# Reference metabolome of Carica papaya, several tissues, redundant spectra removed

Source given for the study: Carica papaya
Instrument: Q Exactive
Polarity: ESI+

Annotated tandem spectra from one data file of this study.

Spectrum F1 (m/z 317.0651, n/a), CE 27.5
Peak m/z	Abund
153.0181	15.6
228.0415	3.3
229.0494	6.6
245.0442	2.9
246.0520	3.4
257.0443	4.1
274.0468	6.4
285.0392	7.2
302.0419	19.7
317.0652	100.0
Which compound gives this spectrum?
The ion is C16H13O7+. Likely class: Flavonoids. Estimated probability 1.00.
Peak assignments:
- 153.0181 C7H5O4+ loss of C9H8O3
- 228.0415 C13H8O4+•
- 229.0494 C13H9O4+ loss of C3H4O3
- 245.0442 C13H9O5+ loss of C3H4O2
- 246.0520 C13H10O5+•
- 257.0443 C14H9O5+ loss of C2H4O2
- 274.0468 C14H10O6+•
- 285.0392 C15H9O6+ loss of CH4O
- 302.0419 C15H10O7+•
- 317.0652 precursor

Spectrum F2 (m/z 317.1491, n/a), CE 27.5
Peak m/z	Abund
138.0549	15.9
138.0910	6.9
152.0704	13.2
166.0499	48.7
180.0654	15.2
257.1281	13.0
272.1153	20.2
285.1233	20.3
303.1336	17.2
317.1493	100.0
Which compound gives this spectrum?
Likely formula C17H20N2O4 ([M+H]+, ion C17H21N2O4+). Estimated probability 0.71.
Peak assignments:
- 138.0549 C7H8NO2+ loss of C10H13NO2
- 138.0910 C8H12NO+ loss of C9H9NO3
- 152.0704 C8H10NO2+ loss of C9H11NO2
- 166.0499 C8H8NO3+ loss of C9H13NO
- 180.0654 C9H10NO3+ loss of C8H11NO
- 257.1281 C15H17N2O2+ loss of C2H4O2
- 272.1153 C15H16N2O3+•
- 285.1233 C16H17N2O3+ loss of CH4O
- 303.1336 C16H19N2O4+ loss of CH2
- 317.1493 precursor

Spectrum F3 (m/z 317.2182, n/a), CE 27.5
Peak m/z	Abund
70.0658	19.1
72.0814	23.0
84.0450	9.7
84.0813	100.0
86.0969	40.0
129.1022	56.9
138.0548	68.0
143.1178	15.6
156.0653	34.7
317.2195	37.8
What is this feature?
Likely formula C14H28N4O4 ([M+H]+, ion C14H29N4O4+). Estimated probability 0.98.
Peak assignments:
- 70.0658 C4H8N+
- 72.0814 C4H10N+
- 84.0450 C4H6NO+
- 84.0813 C5H10N+
- 86.0969 C5H12N+
- 129.1022 C6H13N2O+ loss of C8H16N2O3
- 138.0548 C7H8NO2+ loss of C7H21N3O2
- 143.1178 C7H15N2O+ loss of C7H14N2O3
- 156.0653 C7H10NO3+ loss of C7H19N3O
- 317.2195 precursor

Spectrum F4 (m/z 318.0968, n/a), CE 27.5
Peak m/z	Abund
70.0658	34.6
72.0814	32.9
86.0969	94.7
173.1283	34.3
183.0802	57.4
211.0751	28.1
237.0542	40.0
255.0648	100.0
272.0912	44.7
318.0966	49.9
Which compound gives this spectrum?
Likely formula C16H15NO6 ([M+H]+, ion C16H16NO6+). Estimated probability 0.82.
Structure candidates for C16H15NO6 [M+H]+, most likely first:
- O=C(O)C1Cc2cc(O)c(O)cc2C(c2ccc(O)c(O)c2)N1, p=5%
- NC(Cc1ccc(O)c(-c2cc(C(=O)O)ccc2O)c1)C(=O)O (in silico), p=5%
- none of these, p=90%
Peak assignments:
- 70.0658 C4H8N+
- 72.0814 C4H10N+
- 183.0802 C13H11O+ loss of C3H5NO5
- 211.0751 C14H11O2+ loss of C2H5NO4
- 237.0542 C15H9O3+ loss of CH7NO3
- 255.0648 C15H11O4+ loss of CH5NO2
- 272.0912 C15H14NO4+ loss of CH2O2
- 318.0966 precursor

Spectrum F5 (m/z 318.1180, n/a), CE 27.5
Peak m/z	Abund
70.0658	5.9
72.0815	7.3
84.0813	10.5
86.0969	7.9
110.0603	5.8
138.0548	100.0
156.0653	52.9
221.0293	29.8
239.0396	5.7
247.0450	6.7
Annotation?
The ion is C13H20NO8+. Likely class: Organooxygen compounds. Estimated probability 1.00.
Peak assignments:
- 70.0658 C4H8N+
- 72.0815 C4H10N+
- 84.0813 C5H10N+
- 86.0969 C5H12N+
- 110.0603 C6H8NO+
- 138.0548 C7H8NO2+ loss of C6H12O6
- 156.0653 C7H10NO3+ loss of C6H10O5
- 221.0293 C7H9O8+ loss of C6H11N
- 247.0450 C9H11O8+ loss of C4H9N

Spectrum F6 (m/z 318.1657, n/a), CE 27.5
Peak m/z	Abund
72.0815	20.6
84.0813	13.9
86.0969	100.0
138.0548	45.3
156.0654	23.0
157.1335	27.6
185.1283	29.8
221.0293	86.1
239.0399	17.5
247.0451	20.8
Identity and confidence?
Likely formula C13H23N3O6 ([M+H]+, ion C13H24N3O6+). Estimated probability 0.99.
Structure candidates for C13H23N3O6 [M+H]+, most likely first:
- Leu-Ala-Asp, CC(C)CC(N)C(=O)NC(C)C(=O)NC(CC(=O)O)C(=O)O, p=23%
- Ile-Ala-Asp, CCC(C)C(N)C(=O)NC(C)C(=O)NC(CC(=O)O)C(=O)O, p=5%
- none of these, p=72%
Peak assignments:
- 72.0815 C4H10N+
- 84.0813 C5H10N+
- 86.0969 C5H12N+
- 138.0548 C7H8NO2+ loss of C6H16N2O4
- 156.0654 C7H10NO3+ loss of C6H14N2O3
- 157.1335 C8H17N2O+ loss of C5H7NO5
- 185.1283 C9H17N2O2+ loss of C4H7NO4

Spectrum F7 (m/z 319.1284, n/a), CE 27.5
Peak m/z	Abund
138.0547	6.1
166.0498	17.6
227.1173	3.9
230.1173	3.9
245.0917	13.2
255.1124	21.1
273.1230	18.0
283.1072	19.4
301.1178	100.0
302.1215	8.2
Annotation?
Likely formula C16H18N2O5 ([M+H]+, ion C16H19N2O5+). Estimated probability 0.81.
Peak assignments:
- 138.0547 C7H8NO2+ loss of C9H11NO3
- 166.0498 C8H8NO3+ loss of C8H11NO2
- 245.0917 C13H13N2O3+ loss of C3H6O2
- 255.1124 C15H15N2O2+ loss of CH2O2 + H2O
- 273.1230 C15H17N2O3+ loss of CH2O2
- 283.1072 C16H15N2O3+ loss of 2 H2O
- 301.1178 C16H17N2O4+ loss of H2O

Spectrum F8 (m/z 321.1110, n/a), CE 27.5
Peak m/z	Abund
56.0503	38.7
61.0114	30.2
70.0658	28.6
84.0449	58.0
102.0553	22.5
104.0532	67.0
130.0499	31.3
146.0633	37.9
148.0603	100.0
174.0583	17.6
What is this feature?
Likely formula C12H20N2O6S ([M+H]+, ion C12H21N2O6S+). Likely class: Carboxylic acids and derivatives. Estimated probability 0.97.
Structure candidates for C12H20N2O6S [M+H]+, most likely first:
- CSCCC(NC(C)=O)C(=O)NC(CCC(=O)O)C(=O)O (in silico), p=23%
- none of these, p=77%
Peak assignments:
- 56.0503 C3H6N+
- 61.0114 C2H5S+
- 70.0658 C4H8N+
- 84.0449 C4H6NO+
- 102.0553 C4H8NO2+
- 104.0532 C4H10NS+
- 130.0499 C5H8NO3+ loss of C7H13NO3S
- 146.0633 C6H12NOS+ loss of C6H9NO5
- 148.0603 C5H10NO4+ loss of C7H11NO2S
- 174.0583 C7H12NO2S+ loss of C5H9NO4
